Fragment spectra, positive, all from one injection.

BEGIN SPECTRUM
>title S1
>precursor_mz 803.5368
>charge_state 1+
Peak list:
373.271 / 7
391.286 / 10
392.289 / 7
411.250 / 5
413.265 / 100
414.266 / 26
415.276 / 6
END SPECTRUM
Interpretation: Ion formula C48H76NaO8+; adduct and structure open. Class: Steroids and steroid derivatives. (p = 1.00). Observed at 5.7 min.
Fragment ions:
- 373.271 C22H38NaO3+
- 391.286 C24H39O4+
- 411.250 C24H36NaO4+
- 413.265 C24H38NaO4+

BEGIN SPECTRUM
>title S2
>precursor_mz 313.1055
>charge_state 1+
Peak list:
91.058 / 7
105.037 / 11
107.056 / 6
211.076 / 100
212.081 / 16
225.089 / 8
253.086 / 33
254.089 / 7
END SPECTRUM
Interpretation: Ion formula C18H17O5+; adduct and structure open. (p = 0.98). Observed at 4.5 min.
Fragment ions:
- 211.076 C14H11O2+
- 253.086 C16H13O3+ loss of C2H4O2

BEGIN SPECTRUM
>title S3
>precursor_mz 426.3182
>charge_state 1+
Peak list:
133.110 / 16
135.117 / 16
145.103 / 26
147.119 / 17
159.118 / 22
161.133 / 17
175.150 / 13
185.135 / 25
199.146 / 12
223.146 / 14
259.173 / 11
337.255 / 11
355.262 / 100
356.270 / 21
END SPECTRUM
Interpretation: C24H44NO5+; most likely C24H40O5 as [M+NH4]+. No structure assigned. Class: Steroids and steroid derivatives. (p = 0.93). Observed at 5.5 min.
Possible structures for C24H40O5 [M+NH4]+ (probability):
- Muricholic acid, CC(CCC(=O)O)C1CCC2C3C(O)C(O)C4CC(O)CCC4(C)C3CCC12C: 36%
- avicholic acid, CC(CCC(=O)O)C1C(O)CC2C3C(O)CC4CC(O)CCC4(C)C3CCC21C: 6%
- CC(CCC(=O)O)C1CC(O)C2C3CCC4CC(O)CCC4(C)C3C(O)CC12C: 5%
- 1beta,3alpha,7alpha-Trihydroxy-5beta-cholan-24-oic Acid, CC(CCC(=O)O)C1CCC2C3C(O)CC4CC(O)CC(O)C4(C)C3CCC12C: 5%
- CC(CCC(=O)O)C1CCC2C3C(O)CC4CC(O)CCC4(C)C3C(O)CC12C: 4%
- other: 44%
Fragment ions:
- 135.117 C10H15+
- 159.118 C12H15+
- 161.133 C12H17+
- 337.255 C24H33O+ loss of H11NO4
- 355.262 C24H35O2+ loss of H9NO3
- 356.270 C24H36O2+•

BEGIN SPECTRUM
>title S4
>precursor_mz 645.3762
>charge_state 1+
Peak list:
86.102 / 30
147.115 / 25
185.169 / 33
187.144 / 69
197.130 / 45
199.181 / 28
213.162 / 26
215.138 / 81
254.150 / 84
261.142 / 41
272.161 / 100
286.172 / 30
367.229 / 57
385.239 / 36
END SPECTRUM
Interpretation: C29H53N6O10+; most likely C29H52N6O10 as [M+H]+. No structure assigned. (p = 0.94). Observed at 3.4 min.
Fragment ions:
- 187.144 C9H19N2O2+
- 197.130 C10H17N2O2+
- 199.181 C11H23N2O+
- 254.150 C12H20N3O3+
- 272.161 C12H22N3O4+
- 286.172 C8H24N5O6+
- 367.229 C13H31N6O6+
- 385.239 C13H33N6O7+

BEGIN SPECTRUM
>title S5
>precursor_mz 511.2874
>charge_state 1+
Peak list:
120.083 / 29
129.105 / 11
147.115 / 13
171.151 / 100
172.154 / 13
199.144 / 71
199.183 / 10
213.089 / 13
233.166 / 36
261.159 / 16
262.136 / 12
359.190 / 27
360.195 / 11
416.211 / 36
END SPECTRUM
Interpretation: C26H40N4NaO5+; most likely C26H40N4O5 as [M+Na]+. No structure assigned. Class: Polypeptides. Another ion of the same compound would help confirm this. (p = 0.90). Observed at 4.0 min.
Fragment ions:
- 171.151 C9H19N2O+
- 199.144 C10H19N2O2+
- 213.089 C12H14NaO2+
- 233.166 C14H21N2O+
- 359.190 C24H25NO2+•

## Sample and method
Organism: Mus musculus
Mass spectrometer: maXis 4G
Material: caecum
Treatment: taurocholic acid gavage
Extract: methanol-water (7:3)
Project: Bile acids gavage experiment
Accession: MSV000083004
